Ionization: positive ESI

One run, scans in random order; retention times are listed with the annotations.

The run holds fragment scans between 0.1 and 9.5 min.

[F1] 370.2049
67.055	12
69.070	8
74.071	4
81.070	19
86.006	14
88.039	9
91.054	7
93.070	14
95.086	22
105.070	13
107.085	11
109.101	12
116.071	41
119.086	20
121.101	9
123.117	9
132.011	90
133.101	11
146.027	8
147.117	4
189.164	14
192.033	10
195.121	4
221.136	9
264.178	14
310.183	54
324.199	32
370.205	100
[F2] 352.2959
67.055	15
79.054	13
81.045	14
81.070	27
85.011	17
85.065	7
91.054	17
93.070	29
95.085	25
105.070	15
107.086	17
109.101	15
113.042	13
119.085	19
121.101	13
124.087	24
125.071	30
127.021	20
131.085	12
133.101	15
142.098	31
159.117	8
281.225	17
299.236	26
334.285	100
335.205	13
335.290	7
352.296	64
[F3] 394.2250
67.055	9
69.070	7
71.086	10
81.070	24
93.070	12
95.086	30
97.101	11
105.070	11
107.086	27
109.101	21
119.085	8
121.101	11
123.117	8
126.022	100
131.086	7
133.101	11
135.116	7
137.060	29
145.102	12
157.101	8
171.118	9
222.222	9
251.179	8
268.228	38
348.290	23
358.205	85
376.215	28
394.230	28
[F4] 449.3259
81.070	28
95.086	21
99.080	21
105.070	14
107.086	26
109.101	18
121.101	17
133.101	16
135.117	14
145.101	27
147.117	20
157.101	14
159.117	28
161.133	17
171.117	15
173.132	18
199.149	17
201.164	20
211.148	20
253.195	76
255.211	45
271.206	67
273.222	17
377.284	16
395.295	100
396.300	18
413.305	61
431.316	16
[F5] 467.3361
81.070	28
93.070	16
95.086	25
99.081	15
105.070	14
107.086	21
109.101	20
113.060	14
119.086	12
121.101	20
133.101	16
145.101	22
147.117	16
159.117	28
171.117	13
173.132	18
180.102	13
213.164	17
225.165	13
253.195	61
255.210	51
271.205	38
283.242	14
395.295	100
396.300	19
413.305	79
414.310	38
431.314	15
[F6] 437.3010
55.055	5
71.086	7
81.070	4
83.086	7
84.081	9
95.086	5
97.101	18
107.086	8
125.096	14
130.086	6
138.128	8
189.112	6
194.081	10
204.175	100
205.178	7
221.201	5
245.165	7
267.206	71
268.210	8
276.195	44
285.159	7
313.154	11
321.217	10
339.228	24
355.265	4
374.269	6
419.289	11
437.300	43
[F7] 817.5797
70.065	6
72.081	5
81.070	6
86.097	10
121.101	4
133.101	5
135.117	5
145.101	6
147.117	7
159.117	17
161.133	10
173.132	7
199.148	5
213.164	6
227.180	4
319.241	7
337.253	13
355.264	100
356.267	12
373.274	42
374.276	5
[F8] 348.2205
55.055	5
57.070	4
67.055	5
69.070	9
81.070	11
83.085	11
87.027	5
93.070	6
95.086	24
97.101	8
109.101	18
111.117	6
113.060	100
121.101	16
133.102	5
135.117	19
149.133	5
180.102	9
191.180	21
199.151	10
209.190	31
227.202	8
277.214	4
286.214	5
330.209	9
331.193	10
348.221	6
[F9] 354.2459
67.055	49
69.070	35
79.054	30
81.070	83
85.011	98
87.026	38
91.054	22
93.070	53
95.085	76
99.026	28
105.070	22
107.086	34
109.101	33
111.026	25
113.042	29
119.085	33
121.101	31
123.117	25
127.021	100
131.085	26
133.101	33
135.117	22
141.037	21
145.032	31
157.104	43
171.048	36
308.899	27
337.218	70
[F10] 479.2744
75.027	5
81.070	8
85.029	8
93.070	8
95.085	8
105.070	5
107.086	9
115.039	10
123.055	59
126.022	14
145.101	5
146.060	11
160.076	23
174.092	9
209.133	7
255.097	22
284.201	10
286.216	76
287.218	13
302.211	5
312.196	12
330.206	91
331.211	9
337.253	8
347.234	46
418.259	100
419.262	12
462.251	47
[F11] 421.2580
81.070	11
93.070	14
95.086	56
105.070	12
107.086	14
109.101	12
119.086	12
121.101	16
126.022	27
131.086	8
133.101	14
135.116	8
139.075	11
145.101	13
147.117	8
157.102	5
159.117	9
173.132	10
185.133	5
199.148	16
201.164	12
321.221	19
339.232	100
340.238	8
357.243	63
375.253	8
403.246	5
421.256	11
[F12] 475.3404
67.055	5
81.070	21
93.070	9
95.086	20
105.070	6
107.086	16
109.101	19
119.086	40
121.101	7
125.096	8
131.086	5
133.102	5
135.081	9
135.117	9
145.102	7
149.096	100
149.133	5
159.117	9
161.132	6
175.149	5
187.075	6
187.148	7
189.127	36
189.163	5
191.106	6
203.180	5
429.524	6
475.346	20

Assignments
F1 (370.2049): Likely formula C19H31NO4S ([M+H]+, ion C19H32NO4S+). Likely class: Carboxylic acids and derivatives. Elutes at 4.9 min.
Assigned peaks: 67.055: C5H7+; 69.070: C5H9+; 81.070: C6H9+; 86.006: C3H4NS+; 88.039: C3H6NO2+; 91.054: C7H7+; 93.070: C7H9+; 95.086: C7H11+; 105.070: C8H9+; 107.085: C8H11+; 109.101: C8H13+; 116.071: C5H10NO2+; 119.086: C9H11+; 121.101: C9H13+; 123.117: C9H15+; 132.011: C4H6NO2S+; 133.101: C10H13+; 146.027: C5H8NO2S+; 147.117: C11H15+; 189.164: C14H21+; 192.033: C6H10NO4S+; 195.121: C12H19S+; 264.178: C16H26NS+; 310.183: C17H28NO2S+ (C2H4O2 lost); 324.199: C18H30NO2S+ (CH2O2 lost); 370.205: C19H32NO4S+ (precursor)
F2 (352.2959): Ion C20H38N3O2+; neutral C20H37N3O2, RDBE 4; structure open. Elutes at 5.3 min.
Assigned peaks: 67.055: C5H7+; 79.054: C6H7+; 81.045: C4H5N2+; 81.070: C6H9+; 85.065: C5H9O+; 91.054: C7H7+; 93.070: C7H9+; 95.085: C7H11+; 105.070: C8H9+; 107.086: C8H11+; 109.101: C8H13+; 119.085: C9H11+; 121.101: C9H13+; 124.087: C6H10N3+; 125.071: C6H9N2O+; 131.085: C10H11+; 133.101: C10H13+; 142.098: C6H12N3O+; 159.117: C12H15+; 334.285: C20H36N3O+ (H2O lost); 352.296: C20H38N3O2+ (precursor)
F3 (394.2250): Likely formula C18H35NO6S ([M+H]+, ion C18H36NO6S+). Elutes at 4.7 min.
Assigned peaks: 67.055: C5H7+; 69.070: C5H9+; 71.086: C5H11+; 81.070: C6H9+; 93.070: C7H9+; 95.086: C7H11+; 97.101: C7H13+; 105.070: C8H9+; 107.086: C8H11+; 109.101: C8H13+; 119.085: C9H11+; 121.101: C9H13+; 123.117: C9H15+; 126.022: C2H8NO3S+; 131.086: C10H11+; 133.101: C10H13+; 135.116: C10H15+; 137.060: C8H9O2+; 145.102: C11H13+; 157.101: C12H13+; 171.118: C13H15+; 222.222: C15H28N+; 268.228: C16H30NO2+; 358.205: C18H32NO4S+ (2 H2O lost); 376.215: C18H34NO5S+ (H2O lost); 394.230: C18H36NO6S+ (precursor)
Ranked candidates for C18H35NO6S [M+H]+: O=C(O)CCCCCCCCCCCCCCC(=O)NCCS(=O)(=O)O (in silico) (19%); not listed (81%)
F4 (449.3259): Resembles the [M+H-H2O]+ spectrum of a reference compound (CC(CCC(O)CCO)C1CCC2C3C(O)CC4CC(O)CCC4(C)C3CC(O)C12C, m/z 421.3312); the precursor differs by +CO. 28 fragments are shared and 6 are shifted. Ion formula C27H45O5+. Treat the relationship as a lead only. Elutes at 4.6 min.
Assigned peaks: 95.086: C7H11+; 105.070: C8H9+; 107.086: C8H11+; 109.101: C8H13+; 121.101: C9H13+; 133.101: C10H13+; 135.117: C10H15+; 145.101: C11H13+; 147.117: C11H15+; 157.101: C12H13+; 159.117: C12H15+; 161.133: C12H17+; 171.117: C13H15+; 173.132: C13H17+; 199.149: C15H19+; 201.164: C15H21+; 211.148: C16H19+; 255.211: C19H27+; 271.206: C19H27O+; 377.284: C27H37O+ (H8O4 lost); 395.295: C27H39O2+ (3 H2O lost); 413.305: C27H41O3+ (2 H2O lost)
F5 (467.3361): Likely formula C27H46O6 ([M+H]+, ion C27H47O6+). Likely class: Steroids and steroid derivatives. Elutes at 4.6 min.
Assigned peaks: 81.070: C6H9+; 93.070: C7H9+; 95.086: C7H11+; 99.081: C6H11O+; 105.070: C8H9+; 107.086: C8H11+; 109.101: C8H13+; 113.060: C6H9O2+; 119.086: C9H11+; 121.101: C9H13+; 133.101: C10H13+; 145.101: C11H13+; 147.117: C11H15+; 159.117: C12H15+; 171.117: C13H15+; 173.132: C13H17+; 213.164: C16H21+; 225.165: C17H21+; 253.195: C19H25+; 255.210: C19H27+; 395.295: C27H39O2+ (H8O4 lost); 413.305: C27H41O3+ (3 H2O lost); 431.314: C27H43O4+ (2 H2O lost)
Ranked candidates for C27H46O6 [M+H]+: CC(CCC(O)C(C)C1C(O)CC2C3C(O)CC4CC(O)CCC4(C)C3CCC21C)C(=O)O (23%); CC(CCC(O)C(C)C1CCC2C3C(O)CC4CC(O)CCC4(C)C3CC(O)C12C)C(=O)O (13%); CC(CCC(O)C(C)C1CC(O)C2C3C(O)CC4CC(O)CCC4(C)C3CCC12C)C(=O)O (5%); not listed (59%)
F6 (437.3010): Ion formula probably C24H41N2O5+. Elutes at 4.9 min.
Assigned peaks: 55.055: C4H7+; 71.086: C5H11+; 81.070: C6H9+; 83.086: C6H11+; 84.081: C5H10N+; 95.086: C7H11+; 97.101: C7H13+; 107.086: C8H11+; 125.096: C8H13O+; 130.086: C6H12NO2+; 138.128: C9H16N+; 189.112: C9H17O4+; 194.081: C10H12NO3+; 204.175: C14H22N+; 221.201: C14H25N2+; 245.165: C15H21N2O+; 267.206: C15H27N2O2+; 276.195: C17H26NO2+; 321.217: C18H29N2O3+; 339.228: C18H31N2O4+ (C6H10O lost); 374.269: C23H36NO3+ (CH5NO2 lost); 419.289: C24H39N2O4+ (H2O lost); 437.300: C24H41N2O5+ (precursor)
F7 (817.5797): Neutral formula C24H40O5 ([2M+H]+); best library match Muricholic acid, SMILES CC(CCC(=O)O)C1CCC2C3C(O)C(O)C4CC(O)CCC4(C)C3CCC12C. The spectrum does not separate it from cholic acid (CC(CCC(=O)O)C1CCC2C3C(O)CC4CC(O)CCC4(C)C3CC(O)C12C). Elutes at 4.5 min.
Assigned peaks: 81.070: C6H9+; 121.101: C9H13+; 133.101: C10H13+; 135.117: C10H15+; 145.101: C11H13+; 147.117: C11H15+; 159.117: C12H15+; 161.133: C12H17+; 173.132: C13H17+; 199.148: C15H19+; 213.164: C16H21+; 227.180: C17H23+; 319.241: C24H31+; 337.253: C24H33O+; 355.264: C24H35O2+; 373.274: C24H37O3+
F8 (348.2205): Ion formula probably C17H34NO4S+. Elutes at 5.2 min.
Assigned peaks: 55.055: C4H7+; 57.070: C4H9+; 67.055: C5H7+; 69.070: C5H9+; 81.070: C6H9+; 83.085: C6H11+; 87.027: C4H7S+; 93.070: C7H9+; 95.086: C7H11+; 97.101: C7H13+; 109.101: C8H13+; 111.117: C8H15+; 113.060: C6H9O2+; 121.101: C9H13+; 133.102: C10H13+; 135.117: C10H15+; 149.133: C11H17+; 180.102: C10H14NO2+; 191.180: C14H23+; 199.151: C12H23S+; 209.190: C14H25O+; 227.202: C14H27O2+; 330.209: C17H32NO3S+ (H2O lost); 331.193: C17H31O4S+ (NH3 lost); 348.221: C17H34NO4S+ (precursor)
F9 (354.2459): Formula only (level 4): ion C20H36NO2S+; adduct uncertain. Elutes at 5.6 min.
Assigned peaks: 67.055: C5H7+; 69.070: C5H9+; 79.054: C6H7+; 81.070: C6H9+; 85.011: C4H5S+; 87.026: C4H7S+; 91.054: C7H7+; 93.070: C7H9+; 95.085: C7H11+; 99.026: C5H7S+; 105.070: C8H9+; 107.086: C8H11+; 109.101: C8H13+; 111.026: C6H7S+; 113.042: C6H9S+; 119.085: C9H11+; 121.101: C9H13+; 123.117: C9H15+; 127.021: C6H7OS+; 131.085: C10H11+; 133.101: C10H13+; 135.117: C10H15+; 141.037: C7H9OS+; 145.032: C6H9O2S+; 157.104: C9H17S+; 171.048: C8H11O2S+
F10 (479.2744): Composition C25H39N2O7+; not identified further. Elutes at 4.6 min.
Assigned peaks: 81.070: C6H9+; 85.029: C4H5O2+; 93.070: C7H9+; 95.085: C7H11+; 105.070: C8H9+; 107.086: C8H11+; 115.039: C5H7O3+; 123.055: C6H7N2O+; 145.101: C11H13+; 146.060: C9H8NO+; 160.076: C10H10NO+; 174.092: C11H12NO+; 209.133: C16H17+; 255.097: C11H15N2O5+; 284.201: C19H26NO+; 286.216: C19H28NO+; 302.211: C19H28NO2+; 312.196: C20H26NO2+; 330.206: C20H28NO3+; 337.253: C24H33O+; 347.234: C20H31N2O3+; 418.259: C24H36NO5+ (CH3NO2 lost); 462.251: C25H36NO7+ (NH3 lost)
F11 (421.2580): Composition C24H37O6+; not identified further. Elutes at 5.0 min.
Assigned peaks: 81.070: C6H9+; 93.070: C7H9+; 95.086: C7H11+; 105.070: C8H9+; 107.086: C8H11+; 109.101: C8H13+; 119.086: C9H11+; 121.101: C9H13+; 131.086: C10H11+; 133.101: C10H13+; 135.116: C10H15+; 139.075: C8H11O2+; 145.101: C11H13+; 147.117: C11H15+; 157.102: C12H13+; 159.117: C12H15+; 173.132: C13H17+; 185.133: C14H17+; 199.148: C15H19+; 201.164: C15H21+; 321.221: C23H29O+; 339.232: C23H31O2+ (CH6O4 lost); 357.243: C23H33O3+ (CH2O2 + H2O lost); 375.253: C23H35O4+ (CH2O2 lost); 421.256: C24H37O6+ (precursor)
F12 (475.3404): Ion formula probably C29H47O5+. Elutes at 5.5 min.
Assigned peaks: 67.055: C5H7+; 81.070: C6H9+; 93.070: C7H9+; 95.086: C7H11+; 105.070: C8H9+; 107.086: C8H11+; 109.101: C8H13+; 119.086: C9H11+; 121.101: C9H13+; 125.096: C8H13O+; 131.086: C10H11+; 133.102: C10H13+; 135.081: C9H11O+; 135.117: C10H15+; 145.102: C11H13+; 149.096: C10H13O+; 149.133: C11H17+; 159.117: C12H15+; 161.132: C12H17+; 175.149: C13H19+; 187.075: C12H11O2+; 187.148: C14H19+; 189.127: C13H17O+; 189.163: C14H21+; 191.106: C12H15O2+; 203.180: C15H23+; 475.346: C29H47O5+ (precursor)
